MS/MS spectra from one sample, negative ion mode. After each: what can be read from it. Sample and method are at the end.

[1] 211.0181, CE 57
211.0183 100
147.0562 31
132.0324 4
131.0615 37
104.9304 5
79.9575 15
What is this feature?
C8H7N2O3S-; most likely C8H8N2O3S as [M-H]-. No structure assigned. Observed at 1.9 min.
Peak assignments: 131.0615: C8H7N2- (SO3 lost) | 132.0324: C7H4N2O-• | 147.0562: C8H7N2O- (O2S lost) | 211.0183: C8H7N2O3S- precursor
Ranked candidates for C8H8N2O3S [M-H]-: 6-methyl-1H-benzimidazole-2-sulfonic acid, Cc1ccc2nc(S(=O)(=O)O)[nH]c2c1 0.06 | 4-methyl-1H-benzimidazole-2-sulfonic acid, Cc1cccc2[nH]c(S(=O)(=O)O)nc12 0.06 | 2-methyl-3H-benzimidazole-5-sulfonic acid, Cc1nc2ccc(S(=O)(=O)O)cc2[nH]1 0.04 | not listed 0.84

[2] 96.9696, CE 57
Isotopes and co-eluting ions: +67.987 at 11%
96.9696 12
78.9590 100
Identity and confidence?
Composition H2O4P-; not identified further. Possibly formed in the source. Observed at 9.5 min.
Peak assignments: 78.9590: O3P- (H2O lost) | 96.9696: H2O4P- precursor

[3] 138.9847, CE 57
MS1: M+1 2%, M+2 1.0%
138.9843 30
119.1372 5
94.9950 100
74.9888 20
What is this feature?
C3HF2O4-; most likely C3H2F2O4 as [M-H]-. No structure assigned. Observed at 8.8 min.
Peak assignments: 74.9888: C2FO2- (CHFO2 lost) | 94.9950: C2HF2O2- (CO2 lost) | 138.9843: C3HF2O4- precursor
Ranked candidates for C3H2F2O4 [M-H]-: 2,2-difluoropropanedioic acid, O=C(O)C(F)(F)C(=O)O 0.45 | not listed 0.55

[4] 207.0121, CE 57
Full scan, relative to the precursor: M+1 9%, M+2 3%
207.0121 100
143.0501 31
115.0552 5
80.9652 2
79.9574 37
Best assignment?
C10H7O3S-; most likely C10H8O3S as [M-H]-. No structure assigned. Observed at 1.4 min.
Peak assignments: 80.9652: HO3S- | 115.0552: C9H7- (CO3S lost) | 143.0501: C10H7O- (O2S lost) | 207.0121: C10H7O3S- precursor
Ranked candidates for C10H8O3S [M-H]-: 2-Naphthalenesulfonic acid, O=S(=O)(O)c1ccc2ccccc2c1 0.30 | 1-naphthalenesulfonate, O=S(=O)(O)c1cccc2ccccc12 0.20 | not listed 0.50

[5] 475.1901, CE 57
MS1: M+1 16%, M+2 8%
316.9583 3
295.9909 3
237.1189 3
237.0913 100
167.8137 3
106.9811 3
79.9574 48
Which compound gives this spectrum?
Composition C16H35N4O8S2-; not identified further. Another ion of the same compound would help confirm this. Observed at 8.0 min.

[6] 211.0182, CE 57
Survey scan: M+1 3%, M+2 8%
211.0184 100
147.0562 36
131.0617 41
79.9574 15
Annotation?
C8H7N2O3S-; most likely C8H8N2O3S as [M-H]-. No structure assigned. Observed at 1.5 min.
Peak assignments: 131.0617: C8H7N2- (SO3 lost) | 147.0562: C8H7N2O- (O2S lost) | 211.0184: C8H7N2O3S- precursor
Ranked candidates for C8H8N2O3S [M-H]-: 6-methyl-1H-benzimidazole-2-sulfonic acid, Cc1ccc2nc(S(=O)(=O)O)[nH]c2c1 0.06 | 4-methyl-1H-benzimidazole-2-sulfonic acid, Cc1cccc2[nH]c(S(=O)(=O)O)nc12 0.06 | 2-methyl-3H-benzimidazole-5-sulfonic acid, Cc1nc2ccc(S(=O)(=O)O)cc2[nH]1 0.04 | not listed 0.84

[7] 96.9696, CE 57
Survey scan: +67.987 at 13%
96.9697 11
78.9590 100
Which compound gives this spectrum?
Composition H2O4P-; not identified further. Possibly formed in the source. Observed at 8.7 min.
Peak assignments: 78.9590: O3P- (H2O lost) | 96.9697: H2O4P- precursor

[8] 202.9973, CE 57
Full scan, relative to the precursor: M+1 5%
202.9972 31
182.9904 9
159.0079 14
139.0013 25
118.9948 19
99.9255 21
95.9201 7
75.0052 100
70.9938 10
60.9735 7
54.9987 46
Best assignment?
C5H3F4O4-; most likely C5H4F4O4 as [M-H]-. No structure assigned. Observed at 8.0 min.
Peak assignments: 54.9987: C3F- | 70.9938: C3FO- | 75.0052: C3HF2- | 118.9948: C4HF2O2- (CH2F2O2 lost) | 139.0013: C4H2F3O2- (CHFO2 lost) | 159.0079: C4H3F4O2- (CO2 lost) | 182.9904: C5H2F3O4- (HF lost) | 202.9972: C5H3F4O4- precursor
Ranked candidates for C5H4F4O4 [M-H]-: 2,2,3,3-tetrafluoropentanedioic acid, O=C(O)CC(F)(F)C(F)(F)C(=O)O 0.16 | 2,2,4,4-tetrafluoropentanedioic acid, O=C(O)C(F)(F)CC(F)(F)C(=O)O 0.15 | not listed 0.69

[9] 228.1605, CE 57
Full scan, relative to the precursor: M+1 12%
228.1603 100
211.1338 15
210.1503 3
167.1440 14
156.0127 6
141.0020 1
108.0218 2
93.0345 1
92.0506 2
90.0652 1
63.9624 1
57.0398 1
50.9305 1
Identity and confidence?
C12H22NO3-; most likely C12H23NO3 as [M-H]-. No structure assigned. Observed at 1.4 min.
Peak assignments: 92.0506: C6H6N- | 93.0345: C6H5O- | 108.0218: C6H4O2-• | 167.1440: C11H19O- (CH3NO2 lost) | 210.1503: C12H20NO2- (H2O lost) | 211.1338: C12H19O3- (NH3 lost) | 228.1603: C12H22NO3- precursor
Ranked candidates for C12H23NO3 [M-H]-: 12-amino-12-oxododecanoic acid, NC(=O)CCCCCCCCCCC(=O)O (in silico) 0.17 | not listed 0.83

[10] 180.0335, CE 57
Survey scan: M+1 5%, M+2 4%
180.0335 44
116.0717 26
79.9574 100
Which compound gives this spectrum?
C5H10NO4S-; most likely C5H11NO4S as [M-H]-. No structure assigned. Observed at 1.4 min.
Peak assignments: 116.0717: C5H10NO2- (O2S lost) | 180.0335: C5H10NO4S- precursor
Ranked candidates for C5H11NO4S [M-H]-: Acamprosate, CC(=O)NCCCS(=O)(=O)O 0.14 | CC(C)C(N)C(=O)S(=O)(=O)O (in silico) 0.13 | diethylamino(oxo)methanesulfonic acid, CCN(CC)C(=O)S(=O)(=O)O 0.07 | not listed 0.66

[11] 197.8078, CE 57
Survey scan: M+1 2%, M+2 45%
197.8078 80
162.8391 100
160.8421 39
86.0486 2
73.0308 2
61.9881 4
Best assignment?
Unknown. Observed at 3.4 min.

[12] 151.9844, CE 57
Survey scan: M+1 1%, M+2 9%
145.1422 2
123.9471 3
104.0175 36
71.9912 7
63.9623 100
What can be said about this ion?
C3H6NO2S2-; most likely C3H7NO2S2 as [M-H]-. No structure assigned. Observed at 5.7 min.
Peak assignments: 71.9912: C2H2NS- (CH4O2S lost) | 104.0175: C3H6NOS- (OS lost)
Ranked candidates for C3H7NO2S2 [M-H]-: dimethylamino(sulfanylidene)methanesulfinic acid, CN(C)C(=S)S(=O)O 0.41 | not listed 0.59

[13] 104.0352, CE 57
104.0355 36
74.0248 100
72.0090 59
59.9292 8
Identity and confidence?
C3H6NO3-; most likely C3H7NO3 as [M-H]-. No structure assigned. Observed at 8.6 min.
Peak assignments: 72.0090: C2H2NO2- (CH4O lost) | 74.0248: C2H4NO2- (CH2O lost) | 104.0355: C3H6NO3- precursor
Ranked candidates for C3H7NO3 [M-H]-: SERINE, NC(CO)C(=O)O 0.48 | 2,3-dihydroxypropanamide, NC(=O)C(O)CO 0.15 | not listed 0.37

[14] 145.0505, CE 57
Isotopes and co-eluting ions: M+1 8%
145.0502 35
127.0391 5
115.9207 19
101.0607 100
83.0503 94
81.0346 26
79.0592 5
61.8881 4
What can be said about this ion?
Composition C6H9O4-; not identified further. Observed at 2.1 min.
Peak assignments: 81.0346: C5H5O- (CH2O2 + H2O lost) | 83.0503: C5H7O- (CH2O3 lost) | 101.0607: C5H9O2- (CO2 lost) | 127.0391: C6H7O3- (H2O lost) | 145.0502: C6H9O4- precursor

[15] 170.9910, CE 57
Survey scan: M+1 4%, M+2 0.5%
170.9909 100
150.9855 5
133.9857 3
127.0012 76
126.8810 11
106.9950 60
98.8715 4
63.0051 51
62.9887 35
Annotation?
Composition C4H2F3O4-; not identified further. Observed at 8.3 min.
Peak assignments: 62.9887: CFO2- | 63.0051: C2HF2- | 106.9950: C3HF2O2- (CHFO2 lost) | 127.0012: C3H2F3O2- (CO2 lost) | 150.9855: C4HF2O4- (HF lost) | 170.9909: C4H2F3O4- precursor

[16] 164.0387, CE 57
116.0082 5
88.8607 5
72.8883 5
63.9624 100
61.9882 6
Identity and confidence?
C5H10NO3S-; most likely C5H11NO3S as [M-H]-. No structure assigned. Observed at 6.0 min.
Ranked candidates for C5H11NO3S [M-H]-: Methionine sulfoxide, C[S+]([O-])CCC(N)C(=O)O 0.34 | not listed 0.66

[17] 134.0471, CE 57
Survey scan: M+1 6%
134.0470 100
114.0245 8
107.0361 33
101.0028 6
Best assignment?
C5H4N5-; most likely C5H5N5 as [M-H]-. No structure assigned. Observed at 3.8 min.
Peak assignments: 107.0361: C4H3N4- (HCN lost) | 134.0470: C5H4N5- precursor
Ranked candidates for C5H5N5 [M-H]-: Adenine, Nc1nc[nH]c2ncnc1-2 0.47 | 1H-Pyrazolo[3,4-d]pyrimidin-4-amine, Nc1ncnc2[nH]ncc12 0.04 | not listed 0.49

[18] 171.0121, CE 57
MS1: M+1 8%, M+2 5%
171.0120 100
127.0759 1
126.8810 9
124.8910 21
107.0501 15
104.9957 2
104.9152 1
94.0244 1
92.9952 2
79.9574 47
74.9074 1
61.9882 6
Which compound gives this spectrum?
Composition C7H7O3S-; not identified further. Observed at 2.4 min.
Peak assignments: 107.0501: C7H7O- (O2S lost) | 171.0120: C7H7O3S- precursor

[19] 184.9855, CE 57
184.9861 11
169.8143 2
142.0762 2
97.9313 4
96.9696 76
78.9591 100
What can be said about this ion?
C3H6O7P-; most likely C3H7O7P as [M-H]-. No structure assigned. Observed at 8.8 min.
Peak assignments: 78.9591: O3P- | 96.9696: H2O4P- (C3H4O3 lost) | 184.9861: C3H6O7P- precursor
Ranked candidates for C3H7O7P [M-H]-: 2-phosphoglyceric acid, O=C(O)C(CO)OP(=O)(O)O 0.27 | 3-phosphoglyceric acid, O=C(O)C(O)COP(=O)(O)O 0.27 | phosphono 2,3-dihydroxypropanoate, O=C(OP(=O)(O)O)C(O)CO 0.10 | not listed 0.36

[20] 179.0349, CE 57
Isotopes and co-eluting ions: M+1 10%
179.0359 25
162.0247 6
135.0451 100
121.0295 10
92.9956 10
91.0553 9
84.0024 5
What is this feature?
C9H7O4-; most likely C9H8O4 as [M-H]-. No structure assigned. Observed at 1.4 min.
Peak assignments: 91.0553: C7H7- (C2O4 lost) | 121.0295: C7H5O2- (C2H2O2 lost) | 135.0451: C8H7O2- (CO2 lost) | 179.0359: C9H7O4- precursor
Ranked candidates for C9H8O4 [M-H]-: Caffeic acid, O=C(O)C=Cc1ccc(O)c(O)c1 0.14 | Phenylmalonic acid, O=C(O)C(C(=O)O)c1ccccc1 0.08 | Umbellic acid, O=C(O)C=Cc1ccc(O)cc1O 0.05 | 3,5-Dihydroxycinnamic acid, O=C(O)C=Cc1cc(O)cc(O)c1 0.05 | not listed 0.68

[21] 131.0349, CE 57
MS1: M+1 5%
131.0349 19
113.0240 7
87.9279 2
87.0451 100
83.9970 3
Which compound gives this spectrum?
C5H7O4-; most likely C5H8O4 as [M-H]-. No structure assigned. Observed at 2.7 min.
Peak assignments: 87.0451: C4H7O2- (CO2 lost) | 113.0240: C5H5O3- (H2O lost) | 131.0349: C5H7O4- precursor
Ranked candidates for C5H8O4 [M-H]-: Glutaric acid, O=C(O)CCCC(=O)O 0.34 | 2-hydroxy-2-methyl-3-oxobutanoic acid, CC(=O)C(C)(O)C(=O)O 0.07 | not listed 0.59

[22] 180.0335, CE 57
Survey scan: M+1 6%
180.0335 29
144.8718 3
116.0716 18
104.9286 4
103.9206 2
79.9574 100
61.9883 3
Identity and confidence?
C5H10NO4S-; most likely C5H11NO4S as [M-H]-. No structure assigned. Observed at 2.2 min.
Peak assignments: 116.0716: C5H10NO2- (O2S lost) | 180.0335: C5H10NO4S- precursor
Ranked candidates for C5H11NO4S [M-H]-: CC(C)C(N)C(=O)S(=O)(=O)O (in silico) 0.14 | diethylamino(oxo)methanesulfonic acid, CCN(CC)C(=O)S(=O)(=O)O 0.13 | Acamprosate, CC(=O)NCCCS(=O)(=O)O 0.04 | not listed 0.69

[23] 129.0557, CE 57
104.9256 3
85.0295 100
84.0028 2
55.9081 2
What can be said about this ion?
Composition C6H9O3-; not identified further. Observed at 1.4 min.
Peak assignments: 85.0295: C4H5O2- (C2H4O lost)

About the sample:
Mass spectrometer: Thermo Q Exactive HF hybrid Orbitrap
Study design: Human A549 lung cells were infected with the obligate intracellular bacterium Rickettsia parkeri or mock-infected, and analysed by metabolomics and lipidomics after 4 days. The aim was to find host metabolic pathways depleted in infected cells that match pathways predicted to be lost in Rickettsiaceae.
Sample metadata: run type: blank
Dataset: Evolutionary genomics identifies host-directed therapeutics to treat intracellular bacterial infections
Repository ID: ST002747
